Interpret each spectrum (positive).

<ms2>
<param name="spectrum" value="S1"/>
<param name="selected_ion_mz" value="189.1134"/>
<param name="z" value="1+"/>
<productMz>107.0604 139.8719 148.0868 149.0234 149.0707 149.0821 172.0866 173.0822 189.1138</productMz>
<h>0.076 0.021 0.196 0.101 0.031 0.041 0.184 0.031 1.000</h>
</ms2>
The ion is C10H13N4+. Confidence 0.99. Elutes at 9.2 min.
Assigned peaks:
  107.0604 = C6H7N2+ (C4H6N2 lost)
  148.0868 = C8H10N3+ (C2H3N lost)
  149.0821 = C7H9N4+ (C3H4 lost)
  172.0866 = C10H10N3+ (NH3 lost)
  173.0822 = C9H9N4+ (CH4 lost)
  189.1138 = C10H13N4+ (precursor)

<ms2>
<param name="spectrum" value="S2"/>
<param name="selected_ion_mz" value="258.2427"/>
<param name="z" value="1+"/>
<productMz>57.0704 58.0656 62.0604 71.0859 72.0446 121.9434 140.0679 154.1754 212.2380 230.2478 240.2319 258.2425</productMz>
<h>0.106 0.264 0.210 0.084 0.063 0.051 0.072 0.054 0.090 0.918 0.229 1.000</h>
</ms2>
Ion C15H32NO2+, likely [M+H]+ of C15H31NO2; structure open. Confidence 0.91. Elutes at 6.3 min.
Assigned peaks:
  57.0704 = C4H9+
  58.0656 = C3H8N+
  62.0604 = C2H8NO+
  71.0859 = C5H11+
  72.0446 = C3H6NO+
  212.2380 = C14H30N+ (CH2O2 lost)
  230.2478 = C14H32NO+ (CO lost)
  240.2319 = C15H30NO+ (H2O lost)
  258.2425 = C15H32NO2+ (precursor)
Candidates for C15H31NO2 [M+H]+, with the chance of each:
  CCCCCCCCCCCCN(C=O)CCO (in silico) 20%
  other 80%

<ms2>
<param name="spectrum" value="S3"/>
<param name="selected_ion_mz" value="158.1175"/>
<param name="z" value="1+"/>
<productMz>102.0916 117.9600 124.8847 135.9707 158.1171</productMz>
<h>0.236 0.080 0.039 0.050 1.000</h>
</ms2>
Ion C8H16NO2+, likely [M+H]+ of C8H15NO2; structure open. Confidence 0.90. Elutes at 10.0 min.
Assigned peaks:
  102.0916 = C5H12NO+ (C3H4O lost)
  158.1171 = C8H16NO2+ (precursor)

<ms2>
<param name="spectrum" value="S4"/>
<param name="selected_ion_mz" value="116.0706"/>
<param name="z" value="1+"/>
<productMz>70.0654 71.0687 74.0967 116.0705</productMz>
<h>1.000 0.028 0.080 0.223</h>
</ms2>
Ion C5H10NO2+, likely [M+H]+ of C5H9NO2; structure open. Likely class: Carboxylic acids and derivatives. Confidence 0.95. Elutes at 10.2 min.
Assigned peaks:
  70.0654 = C4H8N+ (CH2O2 lost)
  116.0705 = C5H10NO2+ (precursor)
Candidates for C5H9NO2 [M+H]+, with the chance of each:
  Proline, O=C(O)C1CCCN1 39%
  2-amino-3-methylbut-3-enoic acid, C=C(C)C(N)C(=O)O 5%
  Allylglycine, C=CCC(N)C(=O)O 4%
  other 52%

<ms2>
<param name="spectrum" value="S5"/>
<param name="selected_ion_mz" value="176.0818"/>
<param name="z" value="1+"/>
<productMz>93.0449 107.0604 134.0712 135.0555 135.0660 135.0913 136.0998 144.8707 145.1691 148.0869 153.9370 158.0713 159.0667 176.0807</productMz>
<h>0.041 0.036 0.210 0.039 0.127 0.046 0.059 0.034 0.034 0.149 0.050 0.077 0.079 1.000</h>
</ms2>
The ion is C9H10N3O+. Confidence 0.93. Elutes at 9.2 min.
Assigned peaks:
  93.0449 = C5H5N2+ (C4H5NO lost)
  107.0604 = C6H7N2+ (C3H3NO lost)
  134.0712 = C7H8N3+ (C2H2O lost)
  135.0555 = C7H7N2O+ (C2H3N lost)
  148.0869 = C8H10N3+ (CO lost)
  158.0713 = C9H8N3+ (H2O lost)
  176.0807 = C9H10N3O+ (precursor)

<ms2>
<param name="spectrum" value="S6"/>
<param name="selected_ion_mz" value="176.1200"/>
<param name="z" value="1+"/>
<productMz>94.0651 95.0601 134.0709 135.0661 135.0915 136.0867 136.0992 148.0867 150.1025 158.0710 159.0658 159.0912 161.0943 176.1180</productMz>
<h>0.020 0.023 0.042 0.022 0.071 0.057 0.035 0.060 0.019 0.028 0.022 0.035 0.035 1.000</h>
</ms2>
The ion is C10H14N3+. Confidence 0.92. Elutes at 11.8 min.
Assigned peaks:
  94.0651 = C6H8N+ (C4H6N2 lost)
  95.0601 = C5H7N2+ (C5H7N lost)
  134.0709 = C7H8N3+ (C3H6 lost)
  135.0915 = C8H11N2+ (C2H3N lost)
  136.0867 = C7H10N3+ (C3H4 lost)
  136.0992 = C8H12N2+•
  148.0867 = C8H10N3+ (C2H4 lost)
  150.1025 = C8H12N3+ (C2H2 lost)
  159.0912 = C10H11N2+ (NH3 lost)
  161.0943 = C9H11N3+•
  176.1180 = C10H14N3+ (precursor)

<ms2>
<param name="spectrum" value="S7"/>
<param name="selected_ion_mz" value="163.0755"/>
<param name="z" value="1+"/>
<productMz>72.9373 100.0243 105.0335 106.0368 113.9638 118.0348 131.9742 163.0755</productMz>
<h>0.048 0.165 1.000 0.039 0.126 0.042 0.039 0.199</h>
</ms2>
The ion is C10H11O2+. Confidence 0.94. Elutes at 6.5 min.
Assigned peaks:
  105.0335 = C7H5O+ (C3H6O lost)
  163.0755 = C10H11O2+ (precursor)

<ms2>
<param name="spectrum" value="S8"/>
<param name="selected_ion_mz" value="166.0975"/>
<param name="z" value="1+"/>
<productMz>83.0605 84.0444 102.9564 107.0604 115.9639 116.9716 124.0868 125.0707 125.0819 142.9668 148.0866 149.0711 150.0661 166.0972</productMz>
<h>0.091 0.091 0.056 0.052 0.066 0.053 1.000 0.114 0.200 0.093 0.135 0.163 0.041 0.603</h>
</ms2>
The ion is C8H12N3O+. Confidence 1.00. Elutes at 9.4 min.
Assigned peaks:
  83.0605 = C4H7N2+ (C4H5NO lost)
  84.0444 = C4H6NO+ (C4H6N2 lost)
  107.0604 = C6H7N2+ (C2H5NO lost)
  124.0868 = C6H10N3+ (C2H2O lost)
  125.0707 = C6H9N2O+ (C2H3N lost)
  148.0866 = C8H10N3+ (H2O lost)
  149.0711 = C8H9N2O+ (NH3 lost)
  150.0661 = C7H8N3O+ (CH4 lost)
  166.0972 = C8H12N3O+ (precursor)

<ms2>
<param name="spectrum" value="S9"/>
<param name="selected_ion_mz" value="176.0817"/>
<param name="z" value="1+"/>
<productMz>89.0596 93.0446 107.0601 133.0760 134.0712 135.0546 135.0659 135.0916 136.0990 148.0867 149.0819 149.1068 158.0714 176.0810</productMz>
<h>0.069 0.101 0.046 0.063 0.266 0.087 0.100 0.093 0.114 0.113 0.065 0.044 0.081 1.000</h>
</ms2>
The ion is C9H10N3O+. Confidence 0.99. Elutes at 11.7 min.
Assigned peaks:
  93.0446 = C5H5N2+ (C4H5NO lost)
  107.0601 = C6H7N2+ (C3H3NO lost)
  133.0760 = C8H9N2+ (HNCO lost)
  134.0712 = C7H8N3+ (C2H2O lost)
  135.0546 = C7H7N2O+ (C2H3N lost)
  148.0867 = C8H10N3+ (CO lost)
  158.0714 = C9H8N3+ (H2O lost)
  176.0810 = C9H10N3O+ (precursor)

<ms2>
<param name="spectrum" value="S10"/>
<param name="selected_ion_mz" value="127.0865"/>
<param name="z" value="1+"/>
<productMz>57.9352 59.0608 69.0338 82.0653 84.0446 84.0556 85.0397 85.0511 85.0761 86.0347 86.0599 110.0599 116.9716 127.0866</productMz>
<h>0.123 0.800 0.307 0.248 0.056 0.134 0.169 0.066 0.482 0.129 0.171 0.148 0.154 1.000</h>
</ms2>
The ion is C6H11N2O+. Confidence 1.00. Elutes at 9.2 min.
Assigned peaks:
  59.0608 = C2H7N2+ (C4H4O lost)
  69.0338 = C4H5O+ (C2H6N2 lost)
  82.0653 = C5H8N+ (CH3NO lost)
  84.0446 = C4H6NO+ (C2H5N lost)
  85.0397 = C3H5N2O+ (C3H6 lost)
  85.0761 = C4H9N2+ (C2H2O lost)
  86.0599 = C4H8NO+ (C2H3N lost)
  110.0599 = C6H8NO+ (NH3 lost)
  127.0866 = C6H11N2O+ (precursor)

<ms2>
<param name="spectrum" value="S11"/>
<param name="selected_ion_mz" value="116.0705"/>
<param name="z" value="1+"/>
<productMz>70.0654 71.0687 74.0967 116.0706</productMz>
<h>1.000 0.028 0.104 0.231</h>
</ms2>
Ion C5H10NO2+, likely [M+H]+ of C5H9NO2; structure open. Likely class: Carboxylic acids and derivatives. Confidence 0.96. Elutes at 9.6 min.
Assigned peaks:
  70.0654 = C4H8N+ (CH2O2 lost)
  116.0706 = C5H10NO2+ (precursor)
Candidates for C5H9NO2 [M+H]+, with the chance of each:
  Proline, O=C(O)C1CCCN1 38%
  2-amino-3-methylbut-3-enoic acid, C=C(C)C(N)C(=O)O 5%
  Allylglycine, C=CCC(N)C(=O)O 4%
  other 53%

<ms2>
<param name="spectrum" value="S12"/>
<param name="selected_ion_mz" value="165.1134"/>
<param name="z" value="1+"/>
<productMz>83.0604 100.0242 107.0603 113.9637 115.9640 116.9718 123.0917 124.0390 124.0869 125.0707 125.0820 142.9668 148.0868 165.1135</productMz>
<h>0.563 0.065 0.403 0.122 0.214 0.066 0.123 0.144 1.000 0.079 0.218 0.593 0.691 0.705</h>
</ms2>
The ion is C8H13N4+. Confidence 1.00. Elutes at 8.2 min.
Assigned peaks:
  83.0604 = C4H7N2+ (C4H6N2 lost)
  107.0603 = C6H7N2+ (C2H6N2 lost)
  123.0917 = C7H11N2+ (CH2N2 lost)
  124.0869 = C6H10N3+ (C2H3N lost)
  125.0820 = C5H9N4+ (C3H4 lost)
  148.0868 = C8H10N3+ (NH3 lost)
  165.1135 = C8H13N4+ (precursor)

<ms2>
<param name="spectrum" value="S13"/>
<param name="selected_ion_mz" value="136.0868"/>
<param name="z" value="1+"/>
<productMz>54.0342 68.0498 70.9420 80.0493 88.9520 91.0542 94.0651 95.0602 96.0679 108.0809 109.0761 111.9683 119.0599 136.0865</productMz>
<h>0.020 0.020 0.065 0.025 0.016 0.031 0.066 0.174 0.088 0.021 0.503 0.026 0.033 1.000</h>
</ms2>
The ion is C7H10N3+. Confidence 1.00. Elutes at 8.3 min.
Assigned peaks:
  54.0342 = C3H4N+ (C4H6N2 lost)
  80.0493 = C5H6N+ (C2H4N2 lost)
  94.0651 = C6H8N+ (CH2N2 lost)
  95.0602 = C5H7N2+ (C2H3N lost)
  109.0761 = C6H9N2+ (HCN lost)
  119.0599 = C7H7N2+ (NH3 lost)
  136.0865 = C7H10N3+ (precursor)

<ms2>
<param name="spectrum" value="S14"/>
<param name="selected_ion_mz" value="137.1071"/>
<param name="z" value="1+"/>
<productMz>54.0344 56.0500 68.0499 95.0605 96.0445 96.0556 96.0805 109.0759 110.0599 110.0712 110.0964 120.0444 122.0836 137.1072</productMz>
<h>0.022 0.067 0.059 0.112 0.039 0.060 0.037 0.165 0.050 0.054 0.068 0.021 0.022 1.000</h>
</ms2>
The ion is C8H13N2+. Confidence 0.98. Elutes at 11.7 min.
Assigned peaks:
  54.0344 = C3H4N+ (C5H9N lost)
  56.0500 = C3H6N+ (C5H7N lost)
  68.0499 = C4H6N+ (C4H7N lost)
  95.0605 = C5H7N2+ (C3H6 lost)
  96.0805 = C6H10N+ (C2H3N lost)
  109.0759 = C6H9N2+ (C2H4 lost)
  110.0964 = C7H12N+ (HCN lost)
  122.0836 = C7H10N2+•
  137.1072 = C8H13N2+ (precursor)
Candidates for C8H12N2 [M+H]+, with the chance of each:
  2-ethyl-3,5-dimethylpyrazine, CCc1ncc(C)nc1C 14%
  2,3,5,6-Tetramethylpyrazine, Cc1nc(C)c(C)nc1C 6%
  3-Ethyl-2,5-dimethylpyrazine, CCc1nc(C)cnc1C 6%
  2-Isopropyl-5-methylpyrazine, Cc1cnc(C(C)C)cn1 4%
  5-Ethyl-2,3-dimethylpyrazine, CCc1cnc(C)c(C)n1 3%
  other 67%

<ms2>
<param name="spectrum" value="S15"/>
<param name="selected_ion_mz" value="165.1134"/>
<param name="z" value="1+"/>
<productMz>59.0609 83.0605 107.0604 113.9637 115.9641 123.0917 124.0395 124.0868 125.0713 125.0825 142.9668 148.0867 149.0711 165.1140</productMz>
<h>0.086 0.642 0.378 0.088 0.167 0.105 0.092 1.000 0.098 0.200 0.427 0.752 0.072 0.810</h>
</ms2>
The ion is C8H13N4+. Confidence 1.00. Elutes at 8.7 min.
Assigned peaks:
  59.0609 = C2H7N2+
  83.0605 = C4H7N2+ (C4H6N2 lost)
  107.0604 = C6H7N2+ (C2H6N2 lost)
  123.0917 = C7H11N2+ (CH2N2 lost)
  124.0868 = C6H10N3+ (C2H3N lost)
  125.0825 = C5H9N4+ (C3H4 lost)
  148.0867 = C8H10N3+ (NH3 lost)
  165.1140 = C8H13N4+ (precursor)

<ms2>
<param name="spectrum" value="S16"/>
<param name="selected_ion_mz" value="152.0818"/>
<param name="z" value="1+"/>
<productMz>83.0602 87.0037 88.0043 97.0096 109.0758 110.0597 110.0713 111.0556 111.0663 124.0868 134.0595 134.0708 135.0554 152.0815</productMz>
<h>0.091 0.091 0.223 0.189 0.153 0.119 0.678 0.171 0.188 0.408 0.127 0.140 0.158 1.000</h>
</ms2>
The ion is C7H10N3O+. Confidence 1.00. Elutes at 9.4 min.
Assigned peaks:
  83.0602 = C4H7N2+ (C3H3NO lost)
  109.0758 = C6H9N2+ (HNCO lost)
  110.0597 = C6H8NO+ (CH2N2 lost)
  110.0713 = C5H8N3+ (C2H2O lost)
  111.0556 = C5H7N2O+ (C2H3N lost)
  124.0868 = C6H10N3+ (CO lost)
  134.0708 = C7H8N3+ (H2O lost)
  135.0554 = C7H7N2O+ (NH3 lost)
  152.0815 = C7H10N3O+ (precursor)
Candidates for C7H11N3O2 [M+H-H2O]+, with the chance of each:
  3-amino-4-(1H-imidazol-5-yl)butanoic acid, NC(CC(=O)O)Cc1cnc[nH]1 30%
  1-Methyl-L-histidine, Cn1cnc(CC(N)C(=O)O)c1 4%
  other 66%

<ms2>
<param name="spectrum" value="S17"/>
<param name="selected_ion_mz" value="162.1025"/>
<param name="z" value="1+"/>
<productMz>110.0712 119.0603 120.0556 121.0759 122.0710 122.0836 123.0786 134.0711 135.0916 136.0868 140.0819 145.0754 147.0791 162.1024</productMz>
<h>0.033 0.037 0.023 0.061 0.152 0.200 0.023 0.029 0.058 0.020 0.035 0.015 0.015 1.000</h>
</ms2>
The ion is C9H12N3+. Confidence 1.00. Elutes at 11.7 min.
Assigned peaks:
  110.0712 = C5H8N3+ (C4H4 lost)
  119.0603 = C7H7N2+ (C2H5N lost)
  120.0556 = C6H6N3+ (C3H6 lost)
  121.0759 = C7H9N2+ (C2H3N lost)
  122.0710 = C6H8N3+ (C3H4 lost)
  122.0836 = C7H10N2+•
  123.0786 = C6H9N3+•
  134.0711 = C7H8N3+ (C2H4 lost)
  135.0916 = C8H11N2+ (HCN lost)
  136.0868 = C7H10N3+ (C2H2 lost)
  145.0754 = C9H9N2+ (NH3 lost)
  162.1024 = C9H12N3+ (precursor)

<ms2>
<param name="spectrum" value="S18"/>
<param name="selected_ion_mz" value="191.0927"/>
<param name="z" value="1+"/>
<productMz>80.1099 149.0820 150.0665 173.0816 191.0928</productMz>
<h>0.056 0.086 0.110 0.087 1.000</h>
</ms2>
The ion is C9H11N4O+. Confidence 0.97. Elutes at 11.3 min.
Assigned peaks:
  149.0820 = C7H9N4+ (C2H2O lost)
  150.0665 = C7H8N3O+ (C2H3N lost)
  173.0816 = C9H9N4+ (H2O lost)
  191.0928 = C9H11N4O+ (precursor)

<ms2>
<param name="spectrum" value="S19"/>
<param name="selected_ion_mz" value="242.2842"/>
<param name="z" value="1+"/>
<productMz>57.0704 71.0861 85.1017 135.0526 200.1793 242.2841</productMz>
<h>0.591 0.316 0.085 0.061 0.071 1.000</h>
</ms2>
The ion is C16H36N+. Confidence 1.00. Elutes at 6.5 min.
Assigned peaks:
  57.0704 = C4H9+
  71.0861 = C5H11+
  85.1017 = C6H13+
  242.2841 = C16H36N+ (precursor)

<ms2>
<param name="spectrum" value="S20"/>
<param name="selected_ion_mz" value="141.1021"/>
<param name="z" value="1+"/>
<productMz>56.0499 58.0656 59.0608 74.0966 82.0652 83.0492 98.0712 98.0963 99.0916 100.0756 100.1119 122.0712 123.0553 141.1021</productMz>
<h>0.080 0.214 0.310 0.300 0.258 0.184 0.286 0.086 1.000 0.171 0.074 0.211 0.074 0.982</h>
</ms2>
The ion is C7H13N2O+. Confidence 1.00. Elutes at 11.8 min.
Assigned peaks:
  56.0499 = C3H6N+ (C4H7NO lost)
  58.0656 = C3H8N+ (C4H5NO lost)
  59.0608 = C2H7N2+ (C5H6O lost)
  74.0966 = C4H12N+ (C3HNO lost)
  82.0652 = C5H8N+ (C2H5NO lost)
  83.0492 = C5H7O+ (C2H6N2 lost)
  98.0963 = C6H12N+ (HNCO lost)
  99.0916 = C5H11N2+ (C2H2O lost)
  100.0756 = C5H10NO+ (C2H3N lost)
  141.1021 = C7H13N2O+ (precursor)

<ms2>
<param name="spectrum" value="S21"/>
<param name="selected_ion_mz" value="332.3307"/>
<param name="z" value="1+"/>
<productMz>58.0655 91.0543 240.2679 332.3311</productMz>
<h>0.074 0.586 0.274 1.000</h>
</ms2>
[M]+ of C23H42N: Benzyl-dimethyl-tetradecylammonium, CCCCCCCCCCCCCC[N+](C)(C)Cc1ccccc1, or an isomer much like it. Confidence 0.97. Elutes at 7.0 min.
Assigned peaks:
  58.0655 = C3H8N+
  91.0543 = C7H7+
  240.2679 = C16H34N+ (C7H8 lost)
  332.3311 = C23H42N+ (precursor)
Candidates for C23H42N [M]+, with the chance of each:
  Benzyl-dimethyl-tetradecylammonium, CCCCCCCCCCCCCC[N+](C)(C)Cc1ccccc1 97%
  other 3%

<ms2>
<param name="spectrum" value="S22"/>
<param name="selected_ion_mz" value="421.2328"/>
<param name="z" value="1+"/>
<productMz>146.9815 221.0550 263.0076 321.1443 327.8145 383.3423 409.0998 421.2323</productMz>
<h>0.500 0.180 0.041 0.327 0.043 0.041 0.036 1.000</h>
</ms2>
Ion C18H39NaO7P+, likely [M+Na]+ of C18H39O7P; structure open. Confidence 0.98. Elutes at 6.5 min.
Assigned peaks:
  146.9815 = C2H5NaO4P+
  221.0550 = C6H15NaO5P+
  321.1443 = C12H27NaO6P+
  421.2323 = C18H39NaO7P+ (precursor)
Candidates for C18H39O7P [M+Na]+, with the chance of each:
  Tri(butoxyethyl)phosphate, CCCCOCCOP(=O)(OCCOCCCC)OCCOCCCC 17%
  other 83%

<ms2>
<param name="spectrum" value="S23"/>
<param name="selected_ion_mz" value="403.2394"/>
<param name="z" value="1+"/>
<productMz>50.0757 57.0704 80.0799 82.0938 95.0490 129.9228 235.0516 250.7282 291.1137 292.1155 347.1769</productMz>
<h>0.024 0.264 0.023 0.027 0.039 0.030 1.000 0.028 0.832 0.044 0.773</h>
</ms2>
Ion C24H36O3P+, likely [M+H]+ of C24H35O3P; structure open. Likely class: Benzene and substituted derivatives. Confidence 0.97. Elutes at 9.2 min.
Assigned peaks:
  57.0704 = C4H9+
  235.0516 = C12H12O3P+
  291.1137 = C16H20O3P+
  347.1769 = C20H28O3P+ (C4H8 lost)
Candidates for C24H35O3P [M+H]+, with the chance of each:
  CC(C)(C)c1ccc(OP(O)Oc2ccc(C(C)(C)C)cc2C(C)(C)C)cc1 12%
  CC(C)(C)c1ccc(OP(O)Oc2ccccc2C(C)(C)C)c(C(C)(C)C)c1 9%
  CCCCOP(Oc1ccc(C(C)(C)C)cc1)Oc1ccc(C(C)(C)C)cc1 (in silico) 4%
  other 75%

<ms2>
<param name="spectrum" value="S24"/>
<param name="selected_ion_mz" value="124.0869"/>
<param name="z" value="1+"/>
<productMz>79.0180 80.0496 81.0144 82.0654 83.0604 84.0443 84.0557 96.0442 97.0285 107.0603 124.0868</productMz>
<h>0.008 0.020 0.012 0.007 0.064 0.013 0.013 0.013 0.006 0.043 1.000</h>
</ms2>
The ion is C6H10N3+. Confidence 1.00. Elutes at 7.2 min.
Assigned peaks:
  80.0496 = C5H6N+ (CH4N2 lost)
  82.0654 = C5H8N+ (CH2N2 lost)
  83.0604 = C4H7N2+ (C2H3N lost)
  84.0557 = C3H6N3+ (C3H4 lost)
  107.0603 = C6H7N2+ (NH3 lost)
  124.0868 = C6H10N3+ (precursor)

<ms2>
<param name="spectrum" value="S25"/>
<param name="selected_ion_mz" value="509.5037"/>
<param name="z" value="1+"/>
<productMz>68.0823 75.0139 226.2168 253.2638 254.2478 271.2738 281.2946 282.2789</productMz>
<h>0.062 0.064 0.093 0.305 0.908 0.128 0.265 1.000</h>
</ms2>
Ion C32H65N2O2+, likely [M+H]+ of C32H64N2O2; structure open. Confidence 0.92. Elutes at 10.5 min.
Assigned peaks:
  226.2168 = C14H28NO+
  253.2638 = C16H33N2+
  254.2478 = C16H32NO+
  271.2738 = C16H35N2O+
  281.2946 = C18H37N2+
  282.2789 = C18H36NO+
Candidates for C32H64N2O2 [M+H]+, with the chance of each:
  N-[2-(tetradecanoylamino)ethyl]hexadecanamide, CCCCCCCCCCCCCCCC(=O)NCCNC(=O)CCCCCCCCCCCCC 50%
  other 50%

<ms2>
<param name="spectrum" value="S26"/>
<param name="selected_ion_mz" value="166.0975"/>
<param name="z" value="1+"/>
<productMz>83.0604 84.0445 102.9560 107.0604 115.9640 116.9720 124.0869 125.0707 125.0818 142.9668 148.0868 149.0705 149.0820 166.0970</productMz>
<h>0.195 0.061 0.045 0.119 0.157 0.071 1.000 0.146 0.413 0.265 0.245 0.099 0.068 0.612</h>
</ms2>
Ion C8H12N3O+, likely [M+H]+ of C8H11N3O; structure open. Confidence 0.97. Elutes at 8.9 min.
Assigned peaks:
  83.0604 = C4H7N2+ (C4H5NO lost)
  84.0445 = C4H6NO+ (C4H6N2 lost)
  107.0604 = C6H7N2+ (C2H5NO lost)
  124.0869 = C6H10N3+ (C2H2O lost)
  125.0707 = C6H9N2O+ (C2H3N lost)
  148.0868 = C8H10N3+ (H2O lost)
  149.0705 = C8H9N2O+ (NH3 lost)
  166.0970 = C8H12N3O+ (precursor)

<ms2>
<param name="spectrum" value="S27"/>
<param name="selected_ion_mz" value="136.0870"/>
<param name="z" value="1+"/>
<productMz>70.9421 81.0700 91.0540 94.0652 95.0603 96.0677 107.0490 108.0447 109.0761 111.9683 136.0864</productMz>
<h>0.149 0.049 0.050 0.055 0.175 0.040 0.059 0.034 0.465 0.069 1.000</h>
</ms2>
The ion is C7H10N3+. Confidence 1.00. Elutes at 6.7 min.
Assigned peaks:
  81.0700 = C6H9+ (CHN3 lost)
  94.0652 = C6H8N+ (CH2N2 lost)
  95.0603 = C5H7N2+ (C2H3N lost)
  109.0761 = C6H9N2+ (HCN lost)
  136.0864 = C7H10N3+ (precursor)

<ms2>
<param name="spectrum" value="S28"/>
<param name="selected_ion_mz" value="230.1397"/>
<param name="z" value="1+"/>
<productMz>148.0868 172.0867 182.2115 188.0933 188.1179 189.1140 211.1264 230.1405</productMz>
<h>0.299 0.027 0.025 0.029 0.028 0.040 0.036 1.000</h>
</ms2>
The ion is C12H16N5+. Confidence 1.00. Elutes at 11.7 min.
Assigned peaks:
  148.0868 = C8H10N3+ (C4H6N2 lost)
  172.0867 = C10H10N3+ (C2H6N2 lost)
  188.0933 = C9H10N5+ (C3H6 lost)
  188.1179 = C11H14N3+ (CH2N2 lost)
  189.1140 = C10H13N4+ (C2H3N lost)
  230.1405 = C12H16N5+ (precursor)

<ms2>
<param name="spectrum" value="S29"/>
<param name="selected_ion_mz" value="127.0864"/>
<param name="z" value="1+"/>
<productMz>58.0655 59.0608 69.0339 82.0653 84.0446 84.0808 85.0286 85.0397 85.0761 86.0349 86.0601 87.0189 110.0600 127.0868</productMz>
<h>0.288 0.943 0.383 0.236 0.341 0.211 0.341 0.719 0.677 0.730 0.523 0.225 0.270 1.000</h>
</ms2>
The ion is C6H11N2O+. Confidence 1.00. Elutes at 11.7 min.
Assigned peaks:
  58.0655 = C3H8N+ (C3H3NO lost)
  59.0608 = C2H7N2+ (C4H4O lost)
  69.0339 = C4H5O+ (C2H6N2 lost)
  82.0653 = C5H8N+ (CH3NO lost)
  84.0446 = C4H6NO+ (C2H5N lost)
  84.0808 = C5H10N+ (HNCO lost)
  85.0397 = C3H5N2O+ (C3H6 lost)
  85.0761 = C4H9N2+ (C2H2O lost)
  86.0601 = C4H8NO+ (C2H3N lost)
  110.0600 = C6H8NO+ (NH3 lost)
  127.0868 = C6H11N2O+ (precursor)

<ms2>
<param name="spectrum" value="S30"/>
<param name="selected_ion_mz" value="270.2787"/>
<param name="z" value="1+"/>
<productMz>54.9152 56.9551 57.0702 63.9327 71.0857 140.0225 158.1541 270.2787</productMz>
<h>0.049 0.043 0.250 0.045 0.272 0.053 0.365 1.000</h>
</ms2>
Ion C17H36NO+, likely [M+H]+ of C17H35NO; structure open. Confidence 0.96. Elutes at 7.9 min.
Assigned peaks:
  57.0702 = C4H9+
  71.0857 = C5H11+
  158.1541 = C9H20NO+
  270.2787 = C17H36NO+ (precursor)
Candidates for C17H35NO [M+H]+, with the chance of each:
  N,N-bis(2-ethylhexyl)formamide, CCCCC(CC)CN(C=O)CC(CC)CCCC 28%
  N,N-dioctylformamide, CCCCCCCCN(C=O)CCCCCCCC 6%
  N-octylnonanamide, CCCCCCCCNC(=O)CCCCCCCC 4%
  other 62%

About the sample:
Acquired on: Q Exactive
Study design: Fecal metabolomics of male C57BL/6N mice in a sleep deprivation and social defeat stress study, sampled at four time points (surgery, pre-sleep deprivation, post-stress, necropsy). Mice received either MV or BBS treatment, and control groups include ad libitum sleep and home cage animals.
Run type: standard
Method: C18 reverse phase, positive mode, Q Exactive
Material: six sulfonamide standard mix
Title: ONR Primary - Stool
Keywords: sleep, GNPS, ONR, Stool, Metabolomics
